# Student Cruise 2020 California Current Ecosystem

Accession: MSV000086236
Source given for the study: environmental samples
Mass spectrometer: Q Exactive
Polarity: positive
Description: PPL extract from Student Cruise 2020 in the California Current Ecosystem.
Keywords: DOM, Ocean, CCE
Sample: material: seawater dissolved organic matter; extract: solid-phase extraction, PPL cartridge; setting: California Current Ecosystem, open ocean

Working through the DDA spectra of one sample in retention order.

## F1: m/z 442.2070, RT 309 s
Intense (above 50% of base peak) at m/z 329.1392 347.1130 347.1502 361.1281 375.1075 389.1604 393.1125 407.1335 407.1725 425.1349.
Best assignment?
Unknown.

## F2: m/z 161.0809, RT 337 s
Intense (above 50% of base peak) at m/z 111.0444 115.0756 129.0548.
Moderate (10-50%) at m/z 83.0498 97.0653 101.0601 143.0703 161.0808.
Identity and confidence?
Ion formula C7H13O4+; adduct and structure open.
Assigned peaks: 83.0498 C5H7O+; 97.0653 C6H9O+; 101.0601 C5H9O2+; 111.0444 C6H7O2+; 115.0756 C6H11O2+; 129.0548 C6H9O3+; 143.0703 C7H11O3+; 161.0808 C7H13O4+ (precursor)

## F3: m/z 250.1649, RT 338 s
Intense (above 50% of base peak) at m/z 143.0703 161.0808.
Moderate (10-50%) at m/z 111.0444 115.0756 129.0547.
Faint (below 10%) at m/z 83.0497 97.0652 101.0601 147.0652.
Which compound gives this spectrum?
Likely formula C11H20O5 ([M+NH4]+, ion C11H24NO5+).
Assigned peaks: 83.0497 C5H7O+; 97.0652 C6H9O+; 111.0444 C6H7O2+; 115.0756 C6H11O2+; 129.0547 C6H9O3+; 161.0808 C7H13O4+
Possible structures for C11H20O5 [M+NH4]+ (probability): 7-(4-hydroxybutoxy)-7-oxoheptanoic acid, O=C(O)CCCCCC(=O)OCCCCO 11%; 6-O-(4-hydroxybutyl) 1-O-methyl hexanedioate, COC(=O)CCCCC(=O)OCCCCO 8%; other 81%

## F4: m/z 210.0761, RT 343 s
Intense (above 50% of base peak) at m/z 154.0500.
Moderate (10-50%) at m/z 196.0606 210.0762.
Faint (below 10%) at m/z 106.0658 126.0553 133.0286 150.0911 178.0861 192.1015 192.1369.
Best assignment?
Likely formula C10H11NO4 ([M+H]+, ion C10H12NO4+).
Assigned peaks: 154.0500 C7H8NO3+; 196.0606 C9H10NO4+; 210.0762 C10H12NO4+ (precursor)

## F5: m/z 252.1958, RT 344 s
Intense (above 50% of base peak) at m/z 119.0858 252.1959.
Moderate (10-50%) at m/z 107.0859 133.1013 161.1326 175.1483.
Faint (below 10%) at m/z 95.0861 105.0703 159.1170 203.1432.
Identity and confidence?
Ion formula C15H26NO2+; adduct and structure open.
Assigned peaks: 95.0861 C7H11+; 105.0703 C8H9+; 107.0859 C8H11+; 119.0858 C9H11+; 133.1013 C10H13+; 159.1170 C12H15+; 161.1326 C12H17+; 175.1483 C13H19+; 203.1432 C14H19O+; 252.1959 C15H26NO2+ (precursor)

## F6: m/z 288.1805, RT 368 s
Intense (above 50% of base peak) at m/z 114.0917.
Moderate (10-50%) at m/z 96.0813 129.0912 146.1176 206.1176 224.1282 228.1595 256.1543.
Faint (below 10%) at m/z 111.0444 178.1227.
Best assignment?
Likely formula C14H25NO5 ([M+H]+, ion C14H26NO5+). Likely class: Fatty Acyls.
Assigned peaks: 96.0813 C6H10N+; 111.0444 C6H7O2+; 114.0917 C6H12NO+; 129.0912 C7H13O2+; 146.1176 C7H16NO2+; 178.1227 C11H16NO+; 206.1176 C12H16NO2+; 224.1282 C12H18NO3+; 228.1595 C12H22NO3+; 256.1543 C13H22NO4+
Possible structures for C14H25NO5 [M+H]+ (probability): COC(=O)CCCCCNC(=O)CCCCCC(=O)O (in silico) 10%; COC(=O)CCCCCNC(=O)CCCCC(=O)OC (in silico) 5%; other 85%

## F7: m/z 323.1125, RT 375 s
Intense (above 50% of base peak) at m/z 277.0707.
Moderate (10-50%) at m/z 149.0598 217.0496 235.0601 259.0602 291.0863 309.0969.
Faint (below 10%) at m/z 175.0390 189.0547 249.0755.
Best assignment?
Ion formula C16H19O7+; adduct and structure open.
Assigned peaks: 149.0598 C9H9O2+; 175.0390 C10H7O3+; 189.0547 C11H9O3+; 217.0496 C12H9O4+; 235.0601 C12H11O5+; 249.0755 C13H13O5+; 259.0602 C14H11O5+; 277.0707 C14H13O6+; 291.0863 C15H15O6+; 309.0969 C15H17O7+

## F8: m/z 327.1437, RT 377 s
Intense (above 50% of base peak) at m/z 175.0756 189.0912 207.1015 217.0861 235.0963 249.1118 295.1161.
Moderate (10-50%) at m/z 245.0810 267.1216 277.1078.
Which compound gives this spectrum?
Likely formula C16H22O7 ([M+H]+, ion C16H23O7+).
Assigned peaks: 175.0756 C11H11O2+; 189.0912 C12H13O2+; 207.1015 C12H15O3+; 217.0861 C13H13O3+; 235.0963 C13H15O4+; 245.0810 C14H13O4+; 249.1118 C14H17O4+; 277.1078 C15H17O5+

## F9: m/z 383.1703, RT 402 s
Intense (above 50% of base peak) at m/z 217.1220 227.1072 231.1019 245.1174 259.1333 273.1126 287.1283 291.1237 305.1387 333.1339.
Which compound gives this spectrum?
Ion formula C19H27O8+; adduct and structure open.
Assigned peaks: 217.1220 C14H17O2+; 231.1019 C14H15O3+; 245.1174 C15H17O3+; 259.1333 C16H19O3+; 273.1126 C16H17O4+; 287.1283 C17H19O4+; 291.1237 C16H19O5+; 305.1387 C17H21O5+; 333.1339 C18H21O6+

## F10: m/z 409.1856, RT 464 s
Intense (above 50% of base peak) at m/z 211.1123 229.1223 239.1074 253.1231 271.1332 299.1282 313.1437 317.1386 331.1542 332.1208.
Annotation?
Unknown.

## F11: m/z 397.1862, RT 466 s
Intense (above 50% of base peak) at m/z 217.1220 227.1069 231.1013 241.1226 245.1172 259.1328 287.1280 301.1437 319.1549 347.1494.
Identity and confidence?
Likely formula C20H28O8 ([M+H]+, ion C20H29O8+).
Assigned peaks: 217.1220 C14H17O2+; 231.1013 C14H15O3+; 245.1172 C15H17O3+; 259.1328 C16H19O3+; 287.1280 C17H19O4+; 301.1437 C18H21O4+; 319.1549 C18H23O5+; 347.1494 C19H23O6+

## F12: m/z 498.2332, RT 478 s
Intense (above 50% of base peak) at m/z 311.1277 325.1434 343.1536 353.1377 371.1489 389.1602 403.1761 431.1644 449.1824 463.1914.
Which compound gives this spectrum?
Ion formula C24H36NO10+; adduct and structure open.
Assigned peaks: 371.1489 C21H23O6+; 389.1602 C21H25O7+; 403.1761 C22H27O7+; 449.1824 C23H29O9+

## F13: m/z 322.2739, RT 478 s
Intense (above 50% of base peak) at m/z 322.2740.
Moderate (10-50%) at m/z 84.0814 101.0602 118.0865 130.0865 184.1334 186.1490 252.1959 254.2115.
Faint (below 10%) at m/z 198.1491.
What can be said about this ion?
Likely formula C20H35NO2 ([M+H]+, ion C20H36NO2+).
Assigned peaks: 84.0814 C5H10N+; 101.0602 C5H9O2+; 118.0865 C5H12NO2+; 130.0865 C6H12NO2+; 184.1334 C10H18NO2+; 186.1490 C10H20NO2+; 198.1491 C11H20NO2+; 252.1959 C15H26NO2+; 254.2115 C15H28NO2+; 322.2740 C20H36NO2+ (precursor)

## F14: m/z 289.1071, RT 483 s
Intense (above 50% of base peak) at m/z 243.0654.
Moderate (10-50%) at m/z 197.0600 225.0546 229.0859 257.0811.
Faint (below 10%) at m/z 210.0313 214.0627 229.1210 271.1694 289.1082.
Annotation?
Ion formula C16H17O5+; adduct and structure open.
Assigned peaks: 197.0600 C13H9O2+; 225.0546 C14H9O3+; 229.0859 C14H13O3+; 243.0654 C14H11O4+; 257.0811 C15H13O4+; 289.1082 C16H17O5+ (precursor)

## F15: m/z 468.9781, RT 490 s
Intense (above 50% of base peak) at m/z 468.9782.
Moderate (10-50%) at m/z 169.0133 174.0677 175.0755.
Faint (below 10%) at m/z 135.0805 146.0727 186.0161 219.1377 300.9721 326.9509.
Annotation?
Unknown.

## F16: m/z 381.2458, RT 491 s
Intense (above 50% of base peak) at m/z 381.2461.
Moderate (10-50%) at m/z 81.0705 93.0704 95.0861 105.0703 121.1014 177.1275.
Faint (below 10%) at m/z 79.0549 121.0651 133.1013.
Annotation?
The ion is best explained as C22H37O3S+.
Assigned peaks: 79.0549 C6H7+; 81.0705 C6H9+; 93.0704 C7H9+; 95.0861 C7H11+; 105.0703 C8H9+; 121.0651 C8H9O+; 121.1014 C9H13+; 133.1013 C10H13+; 177.1275 C12H17O+; 381.2461 C22H37O3S+ (precursor)

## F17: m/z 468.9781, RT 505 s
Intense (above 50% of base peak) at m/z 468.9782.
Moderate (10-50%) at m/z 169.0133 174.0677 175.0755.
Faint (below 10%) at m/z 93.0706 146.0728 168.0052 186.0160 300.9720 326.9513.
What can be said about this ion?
Unknown.

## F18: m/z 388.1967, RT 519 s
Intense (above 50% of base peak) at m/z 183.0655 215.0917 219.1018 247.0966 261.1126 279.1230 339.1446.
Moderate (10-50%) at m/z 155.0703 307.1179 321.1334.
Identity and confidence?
Likely formula C18H26O8 ([M+NH4]+, ion C18H30NO8+).
Assigned peaks: 155.0703 C8H11O3+; 183.0655 C9H11O4+; 215.0917 C10H15O5+; 261.1126 C15H17O4+; 279.1230 C15H19O5+; 307.1179 C16H19O6+; 321.1334 C17H21O6+; 339.1446 C17H23O7+

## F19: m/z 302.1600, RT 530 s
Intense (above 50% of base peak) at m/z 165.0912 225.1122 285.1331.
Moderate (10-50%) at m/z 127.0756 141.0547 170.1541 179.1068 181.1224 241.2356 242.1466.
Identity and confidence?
Likely formula C14H20O6 ([M+NH4]+, ion C14H24NO6+).
Assigned peaks: 127.0756 C7H11O2+; 141.0547 C7H9O3+; 165.0912 C10H13O2+; 170.1541 C10H20NO+; 179.1068 C11H15O2+; 181.1224 C11H17O2+; 225.1122 C12H17O4+; 285.1331 C14H21O6+

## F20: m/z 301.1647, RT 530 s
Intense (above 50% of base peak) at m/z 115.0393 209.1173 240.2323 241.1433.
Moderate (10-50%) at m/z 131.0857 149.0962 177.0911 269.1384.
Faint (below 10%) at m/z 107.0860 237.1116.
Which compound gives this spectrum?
Likely formula C15H24O6 ([M+H]+, ion C15H25O6+).
Assigned peaks: 107.0860 C8H11+; 115.0393 C5H7O3+; 131.0857 C10H11+; 149.0962 C10H13O+; 209.1173 C12H17O3+; 241.1433 C13H21O4+; 269.1384 C14H21O5+
